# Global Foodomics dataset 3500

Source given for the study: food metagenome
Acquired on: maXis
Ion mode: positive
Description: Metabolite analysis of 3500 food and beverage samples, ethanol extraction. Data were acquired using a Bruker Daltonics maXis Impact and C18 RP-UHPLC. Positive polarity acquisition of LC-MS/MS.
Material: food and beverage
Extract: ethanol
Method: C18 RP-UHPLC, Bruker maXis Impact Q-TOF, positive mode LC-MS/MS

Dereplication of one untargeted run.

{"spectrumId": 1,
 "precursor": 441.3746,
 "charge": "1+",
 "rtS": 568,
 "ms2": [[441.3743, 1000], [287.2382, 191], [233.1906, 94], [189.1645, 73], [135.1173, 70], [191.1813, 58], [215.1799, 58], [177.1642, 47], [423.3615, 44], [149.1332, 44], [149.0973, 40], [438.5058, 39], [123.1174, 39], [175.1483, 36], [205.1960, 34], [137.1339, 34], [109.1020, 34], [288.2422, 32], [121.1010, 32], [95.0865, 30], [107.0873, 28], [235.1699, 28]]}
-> Level 3: C30H48O2 | [M+H]+ | 11-oxo-alpha-amyrin or isomer | CC1CCC2(C)CCC3(C)C(=CC(=O)C4C5(C)CCC(O)C(C)(C)C5CCC43C)C2C1C. Belongs to Lipids and lipid-like molecules > Prenol lipids.
Peak formulas, by exact mass: 441.3743: C30H49O2+ (precursor); 423.3615: C30H47O+ loss of H2O; 287.2382: C20H31O+; 235.1699: C15H23O2+; 233.1906: C16H25O+; 215.1799: C16H23+; 191.1813: C14H23+; 189.1645: C14H21+; 177.1642: C13H21+; 175.1483: C13H19+; 149.1332: C11H17+; 149.0973: C10H13O+; 137.1339: C10H17+; 135.1173: C10H15+; 123.1174: C9H15+; 121.1010: C9H13+; 109.1020: C8H13+; 95.0865: C7H11+

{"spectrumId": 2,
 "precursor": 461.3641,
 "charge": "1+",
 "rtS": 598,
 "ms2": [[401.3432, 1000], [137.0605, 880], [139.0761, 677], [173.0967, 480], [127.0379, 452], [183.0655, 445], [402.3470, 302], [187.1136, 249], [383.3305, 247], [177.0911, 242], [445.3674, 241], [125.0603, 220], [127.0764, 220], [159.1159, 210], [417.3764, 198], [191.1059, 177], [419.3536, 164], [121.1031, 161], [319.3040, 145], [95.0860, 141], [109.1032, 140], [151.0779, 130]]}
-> Ion formula C29H49O4+; adduct and structure open.
Peak formulas, by exact mass: 419.3536: C27H47O3+ loss of C2H2O; 417.3764: C28H49O2+ loss of CO2; 401.3432: C27H45O2+ loss of C2H4O2; 383.3305: C27H43O+ loss of C2H6O3; 187.1136: C13H15O+; 183.0655: C9H11O4+; 177.0911: C11H13O2+; 173.0967: C12H13O+; 139.0761: C8H11O2+; 137.0605: C8H9O2+; 127.0764: C7H11O2+; 125.0603: C7H9O2+; 95.0860: C7H11+

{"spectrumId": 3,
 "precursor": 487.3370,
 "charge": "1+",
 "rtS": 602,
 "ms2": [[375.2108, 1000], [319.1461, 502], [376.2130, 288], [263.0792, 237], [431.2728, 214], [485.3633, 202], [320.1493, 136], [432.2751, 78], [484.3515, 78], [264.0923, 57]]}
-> C30H48O3P+; most likely C30H47O3P as [M+H]+. No structure assigned. Class: Benzene and substituted derivatives.
Chance of each structure for C30H47O3P [M+H]+: 0.08 CCP(=O)(Oc1ccc(C(C)(C)C)cc1C(C)(C)C)Oc1ccc(C(C)(C)C)cc1C(C)(C)C (in silico); 0.06 bis(2,4-ditert-butyl-6-methylphenyl) hydrogen phosphite, Cc1cc(C(C)(C)C)cc(C(C)(C)C)c1OP(O)Oc1c(C)cc(C(C)(C)C)cc1C(C)(C)C; 0.04 bis(2,4-ditert-butylphenyl) ethyl phosphite, CCOP(Oc1ccc(C(C)(C)C)cc1C(C)(C)C)Oc1ccc(C(C)(C)C)cc1C(C)(C)C; 0.04 bis(2,6-ditert-butyl-4-methylphenyl) hydrogen phosphite, Cc1cc(C(C)(C)C)c(OP(O)Oc2c(C(C)(C)C)cc(C)cc2C(C)(C)C)c(C(C)(C)C)c1; 0.78 none of these
Peak formulas, by exact mass: 431.2728: C26H40O3P+ loss of C4H8; 375.2108: C22H32O3P+; 319.1461: C18H24O3P+

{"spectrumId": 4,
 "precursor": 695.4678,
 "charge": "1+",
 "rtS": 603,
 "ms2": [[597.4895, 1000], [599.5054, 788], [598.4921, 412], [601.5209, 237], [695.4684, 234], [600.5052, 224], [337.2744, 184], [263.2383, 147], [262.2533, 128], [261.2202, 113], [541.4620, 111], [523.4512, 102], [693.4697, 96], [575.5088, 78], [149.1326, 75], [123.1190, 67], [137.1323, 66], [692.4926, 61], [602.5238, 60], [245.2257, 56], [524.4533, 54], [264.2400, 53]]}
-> C37H69NaO8P+; most likely C37H69O8P as [M+Na]+. No structure assigned. Class: Glycerophospholipids.
Peak formulas, by exact mass: 695.4684: C37H69NaO8P+ (precursor); 599.5054: C37H68NaO4+ loss of HO4P; 597.4895: C37H66NaO4+ loss of H3PO4; 263.2383: C18H31O+; 261.2202: C16H30NaO+; 149.1326: C11H17+; 137.1323: C10H17+

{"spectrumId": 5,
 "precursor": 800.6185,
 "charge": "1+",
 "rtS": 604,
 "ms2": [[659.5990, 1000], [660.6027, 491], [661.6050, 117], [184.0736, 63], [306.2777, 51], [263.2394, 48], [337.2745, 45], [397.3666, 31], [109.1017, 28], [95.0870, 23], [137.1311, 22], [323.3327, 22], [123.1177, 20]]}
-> Ion formula C45H87NO8P+; adduct and structure open. Class: Glycerophospholipids.
Peak formulas, by exact mass: 659.5990: C43H79O4+; 337.2745: C21H37O3+; 263.2394: C18H31O+; 184.0736: C5H15NO4P+

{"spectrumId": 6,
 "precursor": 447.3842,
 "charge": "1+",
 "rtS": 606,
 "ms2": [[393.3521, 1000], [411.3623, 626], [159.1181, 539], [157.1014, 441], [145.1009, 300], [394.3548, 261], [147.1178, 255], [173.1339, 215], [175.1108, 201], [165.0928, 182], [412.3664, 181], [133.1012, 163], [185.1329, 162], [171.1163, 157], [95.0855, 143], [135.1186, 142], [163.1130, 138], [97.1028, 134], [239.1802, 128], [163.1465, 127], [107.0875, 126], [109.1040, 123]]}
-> C29H51O3+; most likely C29H50O3 as [M+H]+. No structure assigned. Class: Steroids and steroid derivatives.
Peak formulas, by exact mass: 411.3623: C29H47O+ loss of 2 H2O; 393.3521: C29H45+ loss of 3 H2O; 239.1802: C18H23+; 185.1329: C14H17+; 173.1339: C13H17+; 171.1163: C13H15+; 165.0928: C10H13O2+; 163.1130: C11H15O+; 159.1181: C12H15+; 157.1014: C12H13+; 147.1178: C11H15+; 145.1009: C11H13+; 133.1012: C10H13+; 97.1028: C7H13+; 95.0855: C7H11+

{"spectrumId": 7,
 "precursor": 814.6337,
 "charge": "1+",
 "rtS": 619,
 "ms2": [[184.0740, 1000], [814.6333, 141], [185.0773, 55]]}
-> [M+H]+ of PC 38:2, C46H88NO8P (rule-based lipid annotation). Sum composition; the individual chains are not resolved.
Peak formulas, by exact mass: 814.6333: C46H89NO8P+ (precursor); 184.0740: C5H15NO4P+

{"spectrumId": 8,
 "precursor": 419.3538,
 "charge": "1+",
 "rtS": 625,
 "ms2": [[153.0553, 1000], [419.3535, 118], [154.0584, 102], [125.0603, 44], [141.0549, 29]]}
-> C27H47O3+; most likely C27H46O3 as [M+H]+. No structure assigned.
Chance of each structure for C27H46O3 [M+H]+: 0.08 CCCCCCCCCCCCCCCCCCCCC1=CC(=O)C=C(OC)C1=O (in silico); 0.04 COc1c(O)cc(O)cc1CCC(C)CCCC(C)CCCC(C)CCC=C(C)C; 0.88 none of these
Peak formulas, by exact mass: 419.3535: C27H47O3+ (precursor); 153.0553: C8H9O3+; 125.0603: C7H9O2+

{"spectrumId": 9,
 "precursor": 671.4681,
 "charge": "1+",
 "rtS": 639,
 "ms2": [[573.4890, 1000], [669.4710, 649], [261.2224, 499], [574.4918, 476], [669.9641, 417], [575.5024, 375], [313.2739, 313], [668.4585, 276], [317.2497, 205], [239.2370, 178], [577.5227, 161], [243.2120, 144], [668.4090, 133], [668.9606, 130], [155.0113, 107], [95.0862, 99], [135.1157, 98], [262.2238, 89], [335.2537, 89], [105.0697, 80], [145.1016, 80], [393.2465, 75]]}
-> C37H68O8P+; most likely C37H67O8P as [M+H]+. No structure assigned. Class: Glycerophospholipids.
Peak formulas, by exact mass: 575.5024: C37H67O4+ loss of HO4P; 573.4890: C37H65O4+ loss of H3PO4; 317.2497: C21H33O2+; 313.2739: C19H37O3+; 261.2224: C18H29O+; 243.2120: C18H27+; 239.2370: C16H31O+; 155.0113: C3H8O5P+; 145.1016: C11H13+; 105.0697: C8H9+; 95.0862: C7H11+

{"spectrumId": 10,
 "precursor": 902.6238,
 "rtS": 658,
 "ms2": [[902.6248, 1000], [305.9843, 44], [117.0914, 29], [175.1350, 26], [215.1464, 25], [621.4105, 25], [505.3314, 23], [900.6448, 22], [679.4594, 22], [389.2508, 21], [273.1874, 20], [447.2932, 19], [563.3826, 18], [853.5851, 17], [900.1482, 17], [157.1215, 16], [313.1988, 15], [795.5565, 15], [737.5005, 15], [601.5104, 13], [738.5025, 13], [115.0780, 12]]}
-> Unassigned.

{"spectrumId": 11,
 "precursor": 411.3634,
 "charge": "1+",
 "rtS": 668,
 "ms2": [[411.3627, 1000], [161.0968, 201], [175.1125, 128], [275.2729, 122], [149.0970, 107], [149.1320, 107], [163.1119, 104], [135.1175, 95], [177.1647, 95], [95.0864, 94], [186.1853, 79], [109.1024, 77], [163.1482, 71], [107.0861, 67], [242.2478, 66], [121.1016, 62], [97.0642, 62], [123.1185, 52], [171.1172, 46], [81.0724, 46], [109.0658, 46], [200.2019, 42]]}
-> Ion formula C29H47O+; adduct and structure open. Class: Steroids and steroid derivatives.
Chance of each structure for C29H46O [M+H]+: 0.36 Stigmasta-4,6-dien-3-one, CCC(CCC(C)C1CCC2C3C=CC4=CC(=O)CCC4(C)C3CCC12C)C(C)C; 0.06 Stigmasta-3,5-dien-7-one, CCC(CCC(C)C1CCC2C3C(=O)C=C4C=CCCC4(C)C3CCC12C)C(C)C; 0.58 none of these
Peak formulas, by exact mass: 411.3627: C29H47O+ (precursor); 275.2729: C20H35+; 177.1647: C13H21+; 175.1125: C12H15O+; 171.1172: C13H15+; 163.1482: C12H19+; 163.1119: C11H15O+; 161.0968: C11H13O+; 149.1320: C11H17+; 149.0970: C10H13O+; 135.1175: C10H15+; 123.1185: C9H15+; 121.1016: C9H13+; 109.1024: C8H13+; 109.0658: C7H9O+; 107.0861: C8H11+; 97.0642: C6H9O+; 95.0864: C7H11+

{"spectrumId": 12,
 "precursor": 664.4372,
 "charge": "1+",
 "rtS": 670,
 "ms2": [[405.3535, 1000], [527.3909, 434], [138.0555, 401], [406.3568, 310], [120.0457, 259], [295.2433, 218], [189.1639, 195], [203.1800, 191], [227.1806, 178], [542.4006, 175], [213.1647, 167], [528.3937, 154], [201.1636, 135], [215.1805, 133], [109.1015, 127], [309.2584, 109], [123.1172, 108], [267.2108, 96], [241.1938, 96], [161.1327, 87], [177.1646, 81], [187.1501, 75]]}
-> C44H58NO4+; most likely C44H57NO4 as [M+H]+. No structure assigned.
Chance of each structure: 0.50 Zucchini factor B, CC1(COC(=O)c2ccccc2)CCC2(C)CCC3(C)C4=CCC5C(C)(CCC(OC(=O)c6ccc(N)cc6)C5(C)C)C4=CCC3(C)C2C1 as [M+H]+; 0.05 7-Epizucchini factor A, CC1(COC(=O)c2ccccc2)CCC2(C)CCC3(C)C4=C(CCC3(C)C2C1)C1(C)CCC(OC(=O)c2ccc(N)cc2)C(C)(C)C1CC4O as [M+H-H2O]+; 0.45 none of these
Peak formulas, by exact mass: 542.4006: C37H52NO2+; 527.3909: C37H51O2+; 405.3535: C30H45+; 309.2584: C23H33+; 295.2433: C22H31+; 267.2108: C20H27+; 227.1806: C17H23+; 215.1805: C16H23+; 213.1647: C16H21+; 203.1800: C15H23+; 201.1636: C15H21+; 189.1639: C14H21+; 187.1501: C14H19+; 177.1646: C13H21+; 161.1327: C12H17+; 138.0555: C7H8NO2+; 123.1172: C9H15+; 120.0457: C7H6NO+; 109.1015: C8H13+
